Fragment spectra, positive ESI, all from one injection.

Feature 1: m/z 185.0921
(185.092,10000) [precursor] | (70.065,1877) [C4H8N+] | (157.097,1344) [C7H13N2O2+] | (86.060,505) [C4H8NO+] | (139.087,476) [C7H11N2O+] | (86.096,352) [C5H12N+] | (167.081,332) [C8H11N2O2+] | (60.045,323) [C2H6NO+] | (137.071,206) [C7H9N2O+] | (125.071,193) [C6H9N2O+] | (140.107,153) | (114.055,147) [C5H8NO2+] | (98.060,116) [C5H8NO+] | (140.071,97) [C7H10NO2+]
Assignment: The ion is C8H13N2O3+. Class: Carboxylic acids and derivatives. Elutes at 307 s.
Candidates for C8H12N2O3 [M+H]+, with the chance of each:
  S,R,R-cyclo(Ala, OHPro), CC1N=C(O)C2CC(O)CN2C1=O: 12%
  O=C1NC(CO)C(=O)N2CCCC12: 4%
  something else: 84%

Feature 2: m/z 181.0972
(181.097,10000) [precursor] | (153.102,2122) [C8H13N2O+] | (70.065,776) [C4H8N+] | (125.071,548) [C6H9N2O+] | (137.107,548) [C8H13N2+] | (163.087,545) [C9H11N2O+] | (135.092,426) [C8H11N2+] | (136.076,421) [C8H10NO+] | (152.107,401) | (121.065,372) [C8H9O+] | (56.965,295) | (165.055,239) | (153.139,231) | (97.991,199)
Assignment: The ion is C9H13N2O2+. Elutes at 307 s.

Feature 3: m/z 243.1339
(201.123,10000) [C9H17N2O3+] | (198.112,6094) [C10H16NO3+] | (243.134,5957) [precursor] | (144.102,4998) [C7H14NO2+] | (102.091,4597) [C5H12NO+] | (197.128,4302) [C10H17N2O2+] | (86.096,3225) [C5H12N+] | (132.102,3208) [C6H14NO2+] | (84.081,2107) [C5H10N+] | (84.044,1896) [C4H6NO+] | (165.102,1082) [C9H13N2O+] | (225.160,927) | (169.086,768) [C9H13O3+] | (154.086,743) [C8H12NO2+]
Assignment: The ion is C11H19N2O4+. Elutes at 294 s.

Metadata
Species: Micromonospora chokoriensis
Instrument: Q Exactive
Extract: Bligh and Dyer extraction, lower layer, methanol reconstituted
Method: Q Exactive
Medium: A1 agar
Study: Micromonospora DesFerrioxamines
Repository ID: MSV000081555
